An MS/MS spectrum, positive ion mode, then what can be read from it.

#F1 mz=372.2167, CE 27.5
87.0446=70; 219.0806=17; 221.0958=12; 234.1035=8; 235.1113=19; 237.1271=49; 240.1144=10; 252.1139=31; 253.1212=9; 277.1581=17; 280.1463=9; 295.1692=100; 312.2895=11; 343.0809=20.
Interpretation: The ion is C22H30NO4+.
Assigned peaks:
- m/z 87.0446 C4H7O2+
- m/z 237.1271 C17H17O+
- m/z 252.1139 C17H16O2+•
- m/z 277.1581 C20H21O+ (loss of C2H9NO3)
- m/z 295.1692 C20H23O2+ (loss of C2H7NO2)
